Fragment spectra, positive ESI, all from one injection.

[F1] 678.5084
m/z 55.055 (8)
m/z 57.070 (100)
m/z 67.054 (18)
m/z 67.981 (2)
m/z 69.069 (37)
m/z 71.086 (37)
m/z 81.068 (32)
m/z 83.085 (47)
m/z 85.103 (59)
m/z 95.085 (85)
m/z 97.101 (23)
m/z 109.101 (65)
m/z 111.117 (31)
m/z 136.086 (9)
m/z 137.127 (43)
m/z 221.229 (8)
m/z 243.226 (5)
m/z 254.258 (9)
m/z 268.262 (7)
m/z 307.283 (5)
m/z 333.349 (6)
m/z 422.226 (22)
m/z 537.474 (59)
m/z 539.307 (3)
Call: C36H73NO8P+; most likely C36H72NO8P as [M+H]+. No structure assigned. Class: Glycerophospholipids. Estimated probability 0.95. Retention time: 28.5 min.
Peaks: 422.226 = C19H37NO7P+ | 333.349 = C24H45+ | 268.262 = C17H34NO+ | 111.117 = C8H15+ | 109.101 = C8H13+ | 97.101 = C7H13+ | 95.085 = C7H11+ | 85.103 = C6H13+ | 83.085 = C6H11+ | 71.086 = C5H11+ | 69.069 = C5H9+ | 67.054 = C5H7+ | 57.070 = C4H9+ | 55.055 = C4H7+

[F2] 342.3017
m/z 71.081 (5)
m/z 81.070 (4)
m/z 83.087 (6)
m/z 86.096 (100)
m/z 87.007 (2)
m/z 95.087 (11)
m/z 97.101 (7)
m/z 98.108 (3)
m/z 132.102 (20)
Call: [M+H]+, C20H39NO3, CCCCCCCCCCCCCC(=O)NC(CC(C)C)C(=O)O, Leu-C14:0 [level 2] The spectrum does not place double bonds or branches. Retention time: 28.0 min.
Peaks: 132.102 = C6H14NO2+ | 86.096 = C5H12N+ | 81.070 = C6H9+

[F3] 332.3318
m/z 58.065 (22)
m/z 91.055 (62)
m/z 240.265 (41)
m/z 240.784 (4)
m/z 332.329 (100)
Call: Benzyl-dimethyl-tetradecylammonium, CCCCCCCCCCCCCC[N+](C)(C)Cc1ccccc1 or a close isomer (C23H42N, [M]+). Class: Benzene and substituted derivatives. Estimated probability 0.96. Retention time: 28.3 min.
Ranked candidates for C23H42N [M]+: Benzyl-dimethyl-tetradecylammonium, CCCCCCCCCCCCCC[N+](C)(C)Cc1ccccc1: 0.48 | other: 0.52
Peaks: 332.329 = C23H42N+ (precursor) | 91.055 = C7H7+ | 58.065 = C3H8N+

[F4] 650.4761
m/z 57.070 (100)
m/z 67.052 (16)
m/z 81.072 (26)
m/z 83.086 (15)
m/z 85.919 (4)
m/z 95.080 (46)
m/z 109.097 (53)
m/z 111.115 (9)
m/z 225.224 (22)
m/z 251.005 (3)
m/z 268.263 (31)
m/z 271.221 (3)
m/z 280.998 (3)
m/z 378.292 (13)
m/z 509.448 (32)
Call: Level 3: PE 29:0 | C34H68NO8P | [M+H]+. Sum composition; the individual chains are not resolved. Retention time: 28.7 min.
Peaks: 268.263 = C17H34NO+ | 111.115 = C8H15+ | 83.086 = C6H11+ | 57.070 = C4H9+

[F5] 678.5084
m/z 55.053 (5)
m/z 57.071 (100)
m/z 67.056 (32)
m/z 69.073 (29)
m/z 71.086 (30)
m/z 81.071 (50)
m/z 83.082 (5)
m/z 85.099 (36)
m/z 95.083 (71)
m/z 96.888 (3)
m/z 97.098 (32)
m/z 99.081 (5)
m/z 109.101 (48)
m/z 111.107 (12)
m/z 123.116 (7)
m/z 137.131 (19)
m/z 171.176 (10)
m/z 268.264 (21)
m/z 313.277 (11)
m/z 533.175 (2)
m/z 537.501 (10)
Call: C36H73NO8P+; most likely C36H72NO8P as [M+H]+. No structure assigned. Class: Glycerophospholipids. Estimated probability 0.94. Retention time: 27.9 min.
Peaks: 268.264 = C17H34NO+ | 171.176 = C11H23O+ | 137.131 = C10H17+ | 123.116 = C9H15+ | 109.101 = C8H13+ | 99.081 = C6H11O+ | 95.083 = C7H11+ | 81.071 = C6H9+ | 71.086 = C5H11+ | 57.071 = C4H9+ | 55.053 = C4H7+

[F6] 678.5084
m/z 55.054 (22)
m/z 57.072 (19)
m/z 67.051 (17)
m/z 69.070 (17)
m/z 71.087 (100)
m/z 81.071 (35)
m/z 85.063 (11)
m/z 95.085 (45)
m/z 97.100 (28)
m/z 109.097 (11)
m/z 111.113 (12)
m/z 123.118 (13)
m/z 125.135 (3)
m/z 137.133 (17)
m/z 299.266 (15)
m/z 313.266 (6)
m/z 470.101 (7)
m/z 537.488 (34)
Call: Lipid: PE 31:0 (C36H72NO8P, [M+H]+). Retention time: 28.3 min.
Peaks: 537.488 = C34H65O4+ loss of C2H8NO4P | 137.133 = C10H17+ | 123.118 = C9H15+ | 97.100 = C7H13+ | 95.085 = C7H11+ | 85.063 = C5H9O+ | 81.071 = C6H9+ | 69.070 = C5H9+ | 55.054 = C4H7+

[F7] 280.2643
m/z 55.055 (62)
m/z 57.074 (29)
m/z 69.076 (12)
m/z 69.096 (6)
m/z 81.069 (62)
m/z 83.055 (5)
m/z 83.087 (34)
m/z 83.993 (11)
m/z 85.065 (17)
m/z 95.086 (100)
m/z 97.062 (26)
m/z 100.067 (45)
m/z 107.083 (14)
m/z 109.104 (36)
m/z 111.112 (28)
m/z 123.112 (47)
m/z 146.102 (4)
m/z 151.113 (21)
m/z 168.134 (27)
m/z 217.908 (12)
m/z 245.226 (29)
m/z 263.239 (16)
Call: Ion formula C18H34NO+; adduct and structure open. Estimated probability 0.94. Retention time: 28.4 min.
Peaks: 263.239 = C18H31O+ loss of NH3 | 245.226 = C18H29+ loss of H2O + NH3 | 95.086 = C7H11+ loss of C11H23NO | 85.065 = C5H9O+ loss of C13H25N | 83.087 = C6H11+ loss of C12H23NO | 81.069 = C6H9+ loss of C12H25NO | 55.055 = C4H7+

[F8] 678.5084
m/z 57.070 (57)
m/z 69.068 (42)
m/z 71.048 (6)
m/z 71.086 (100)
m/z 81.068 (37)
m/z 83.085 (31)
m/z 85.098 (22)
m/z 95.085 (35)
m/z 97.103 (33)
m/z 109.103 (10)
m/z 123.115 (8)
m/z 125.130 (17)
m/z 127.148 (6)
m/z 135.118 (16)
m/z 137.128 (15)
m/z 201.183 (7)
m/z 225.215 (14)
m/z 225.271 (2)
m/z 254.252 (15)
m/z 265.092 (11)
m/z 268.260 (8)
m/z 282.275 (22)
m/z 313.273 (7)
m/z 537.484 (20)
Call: C36H73NO8P+; most likely C36H72NO8P as [M+H]+. No structure assigned. Class: Glycerophospholipids. Estimated probability 0.96. Retention time: 28.3 min.
Peaks: 537.484 = C34H65O4+ loss of C2H8NO4P | 313.273 = C19H37O3+ | 282.275 = C18H36NO+ | 268.260 = C17H34NO+ | 201.183 = C12H25O2+ | 135.118 = C10H15+ | 127.148 = C9H19+ | 125.130 = C9H17+ | 123.115 = C9H15+ | 109.103 = C8H13+ | 97.103 = C7H13+ | 95.085 = C7H11+ | 83.085 = C6H11+ | 81.068 = C6H9+ | 71.086 = C5H11+ | 71.048 = C4H7O+ | 69.068 = C5H9+ | 57.070 = C4H9+

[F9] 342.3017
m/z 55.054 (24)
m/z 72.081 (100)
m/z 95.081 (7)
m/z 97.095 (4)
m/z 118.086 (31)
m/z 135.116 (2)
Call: C20H40NO3+; most likely C20H39NO3 as [M+H]+. No structure assigned. Class: Carboxylic acids and derivatives. Estimated probability 0.98. Retention time: 28.2 min.
Ranked candidates for C20H39NO3 [M+H]+: Val-C15:0, CCCCCCCCCCCCCCC(=O)NC(C(=O)O)C(C)C (in silico): 0.12 | other: 0.88
Peaks: 118.086 = C5H12NO2+ | 72.081 = C4H10N+ | 55.054 = C4H7+

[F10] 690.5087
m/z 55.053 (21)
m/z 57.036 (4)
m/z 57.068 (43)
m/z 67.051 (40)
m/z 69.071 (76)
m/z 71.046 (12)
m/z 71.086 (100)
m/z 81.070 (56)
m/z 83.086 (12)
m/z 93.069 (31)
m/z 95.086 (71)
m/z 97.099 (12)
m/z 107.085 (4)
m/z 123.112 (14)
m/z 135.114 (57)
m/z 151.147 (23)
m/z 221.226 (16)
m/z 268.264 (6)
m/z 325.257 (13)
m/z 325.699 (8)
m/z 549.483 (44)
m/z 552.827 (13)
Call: Level 3: PE 32:1 | C37H72NO8P | [M+H]+. Retention time: 27.9 min.
Peaks: 549.483 = C35H65O4+ loss of C2H8NO4P | 268.264 = C17H34NO+ | 221.226 = C16H29+ | 151.147 = C11H19+ | 97.099 = C7H13+ | 95.086 = C7H11+ | 93.069 = C7H9+ | 83.086 = C6H11+ | 81.070 = C6H9+ | 71.086 = C5H11+ | 69.071 = C5H9+ | 57.068 = C4H9+ | 55.053 = C4H7+

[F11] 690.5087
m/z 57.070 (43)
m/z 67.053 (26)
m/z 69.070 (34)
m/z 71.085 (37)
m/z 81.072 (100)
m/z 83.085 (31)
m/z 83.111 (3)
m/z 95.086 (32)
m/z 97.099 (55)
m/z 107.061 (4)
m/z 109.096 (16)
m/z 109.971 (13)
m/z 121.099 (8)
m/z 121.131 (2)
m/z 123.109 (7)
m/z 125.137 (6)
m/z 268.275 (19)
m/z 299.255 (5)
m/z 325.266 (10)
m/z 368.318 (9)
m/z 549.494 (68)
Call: phosphatidylethanolamine; PE 32:1; C37H72NO8P; [M+H]+. Sum composition; the individual chains are not resolved. Retention time: 28.6 min.
Peaks: 549.494 = C32H70O4P+ loss of C5H3NO4 | 368.318 = C22H42NO3+ | 299.255 = C18H35O3+ | 121.099 = C9H13+ | 97.099 = C7H13+ | 95.086 = C7H11+ | 83.085 = C6H11+ | 71.085 = C5H11+ | 69.070 = C5H9+ | 67.053 = C5H7+ | 57.070 = C4H9+

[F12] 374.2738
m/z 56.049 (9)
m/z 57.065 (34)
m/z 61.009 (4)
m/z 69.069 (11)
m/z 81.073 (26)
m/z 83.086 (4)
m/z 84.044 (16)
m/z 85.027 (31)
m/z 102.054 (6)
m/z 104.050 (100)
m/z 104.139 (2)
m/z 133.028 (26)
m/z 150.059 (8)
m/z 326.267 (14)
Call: C20H40NO3S+; most likely C20H39NO3S as [M+H]+. No structure assigned. Class: Carboxylic acids and derivatives. Estimated probability 0.94. Retention time: 28.0 min.
Peaks: 326.267 = C19H36NO3+ loss of CH4S | 150.059 = C5H12NO2S+ | 104.050 = C7H6N+ | 102.054 = C4H8NO2+ | 85.027 = C4H5O2+ | 84.044 = C4H6NO+ | 69.069 = C5H9+ | 56.049 = C3H6N+

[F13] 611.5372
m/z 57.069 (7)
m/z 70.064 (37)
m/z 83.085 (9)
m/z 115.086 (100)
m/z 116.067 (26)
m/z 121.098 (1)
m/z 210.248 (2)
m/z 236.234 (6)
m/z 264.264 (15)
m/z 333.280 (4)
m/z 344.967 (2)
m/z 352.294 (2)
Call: C36H71N2O5+; most likely C36H70N2O5 as [M+H]+. No structure assigned. Class: Carboxylic acids and derivatives. Estimated probability 0.95. Retention time: 28.3 min.
Ranked candidates for C36H70N2O5 [M+H]+: CCCCCCCCCCCCCCCC(=O)OC(CCCCCCC)CCCCCCC(=O)NC(CCCN)C(=O)O: 0.09 | CCCCCCCCCCCCCCCC(=O)OC(CCCCCCCCCCCC)CC(=O)NC(CCCN)C(=O)O (in silico): 0.06 | other: 0.85
Peaks: 333.280 = C22H37O2+ | 236.234 = C16H30N+ | 115.086 = C5H11N2O+ | 83.085 = C6H11+ | 70.064 = C4H8N+ | 57.069 = C4H9+

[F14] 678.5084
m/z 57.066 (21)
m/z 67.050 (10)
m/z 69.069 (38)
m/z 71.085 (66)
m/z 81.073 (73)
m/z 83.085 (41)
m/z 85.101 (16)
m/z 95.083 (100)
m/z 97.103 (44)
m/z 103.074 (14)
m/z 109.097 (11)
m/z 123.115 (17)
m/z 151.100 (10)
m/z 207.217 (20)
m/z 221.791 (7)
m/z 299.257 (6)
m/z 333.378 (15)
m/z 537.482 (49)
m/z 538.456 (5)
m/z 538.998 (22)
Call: PE 31:0, C36H72NO8P, [M+H]+; phosphatidylethanolamine by its class-specific fragments. Retention time: 28.7 min.
Peaks: 538.456 = C29H65NO5P+ loss of C7H8O3 | 299.257 = C18H35O3+ | 123.115 = C9H15+ | 103.074 = C5H11O2+ | 85.101 = C6H13+ | 83.085 = C6H11+ | 71.085 = C5H11+ | 69.069 = C5H9+

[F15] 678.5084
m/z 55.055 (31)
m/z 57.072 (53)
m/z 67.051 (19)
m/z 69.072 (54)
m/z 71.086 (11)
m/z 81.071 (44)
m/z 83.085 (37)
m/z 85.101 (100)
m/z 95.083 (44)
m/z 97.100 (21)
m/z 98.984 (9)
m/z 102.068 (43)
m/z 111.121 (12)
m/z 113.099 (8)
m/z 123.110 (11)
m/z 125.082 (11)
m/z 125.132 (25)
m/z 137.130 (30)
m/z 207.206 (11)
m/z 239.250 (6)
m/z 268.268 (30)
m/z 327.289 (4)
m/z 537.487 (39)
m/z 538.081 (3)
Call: [M+H]+ of PE 31:0, C36H72NO8P (rule-based lipid annotation). Sum composition; the individual chains are not resolved. Retention time: 28.5 min.
Peaks: 537.487 = C34H65O4+ loss of C2H8NO4P | 125.132 = C9H17+ | 98.984 = H4O4P+ | 97.100 = C7H13+ | 95.083 = C7H11+ | 85.101 = C6H13+ | 83.085 = C6H11+ | 81.071 = C6H9+ | 71.086 = C5H11+ | 69.072 = C5H9+ | 55.055 = C4H7+

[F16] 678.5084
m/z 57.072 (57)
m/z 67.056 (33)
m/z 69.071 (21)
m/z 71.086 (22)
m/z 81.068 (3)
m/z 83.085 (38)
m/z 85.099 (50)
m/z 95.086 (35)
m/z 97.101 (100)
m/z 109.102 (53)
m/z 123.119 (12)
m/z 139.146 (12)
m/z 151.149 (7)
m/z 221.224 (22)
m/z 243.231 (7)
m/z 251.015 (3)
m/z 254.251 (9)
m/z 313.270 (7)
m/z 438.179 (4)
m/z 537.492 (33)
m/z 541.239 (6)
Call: [M+H]+ of PE 31:0, C36H72NO8P (rule-based lipid annotation). Only the total of carbons and double bonds is known. Retention time: 28.0 min.
Peaks: 537.492 = C34H65O4+ loss of C2H8NO4P | 313.270 = C19H37O3+ | 243.231 = C15H31O2+ | 221.224 = C16H29+ | 151.149 = C11H19+ | 109.102 = C8H13+ | 97.101 = C7H13+ | 95.086 = C7H11+ | 85.099 = C6H13+ | 83.085 = C6H11+ | 71.086 = C5H11+ | 69.071 = C5H9+

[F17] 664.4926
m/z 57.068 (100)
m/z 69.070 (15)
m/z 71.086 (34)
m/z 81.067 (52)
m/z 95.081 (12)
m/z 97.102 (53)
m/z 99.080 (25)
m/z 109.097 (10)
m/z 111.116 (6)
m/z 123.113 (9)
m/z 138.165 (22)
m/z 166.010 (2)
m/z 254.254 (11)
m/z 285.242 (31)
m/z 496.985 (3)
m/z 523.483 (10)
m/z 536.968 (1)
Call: Lipid PE 30:0 (C35H70NO8P, [M+H]+); chains and positions are not fixed. Estimated probability 0.90. Retention time: 28.4 min.
Peaks: 285.242 = C17H33O3+ | 111.116 = C8H15+ | 99.080 = C6H11O+ | 97.102 = C7H13+ | 71.086 = C5H11+ | 69.070 = C5H9+ | 57.068 = C4H9+

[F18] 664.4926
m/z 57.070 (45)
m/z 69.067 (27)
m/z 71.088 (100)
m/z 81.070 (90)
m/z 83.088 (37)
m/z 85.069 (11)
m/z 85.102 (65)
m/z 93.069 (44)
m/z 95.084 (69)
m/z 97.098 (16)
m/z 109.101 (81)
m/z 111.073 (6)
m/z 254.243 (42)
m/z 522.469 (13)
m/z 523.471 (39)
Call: PE 30:0, C35H70NO8P, [M+H]+; phosphatidylethanolamine by its class-specific fragments. Retention time: 28.0 min.
Peaks: 523.471 = C33H63O4+ loss of C2H8NO4P | 522.469 = C29H65NO4P+ loss of C6H6O4 | 109.101 = C8H13+ | 95.084 = C7H11+ | 93.069 = C7H9+ | 85.102 = C6H13+ | 81.070 = C6H9+ | 57.070 = C4H9+

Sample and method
Sample origin: Streptomyces sp.
MS platform: 6530A Q-TOF LC/MS
Sample: latitude and longitude as deposited: 18.06 N, 89.48 W; strain: KL111A
Study: Mexican Actinobacterial Isolates
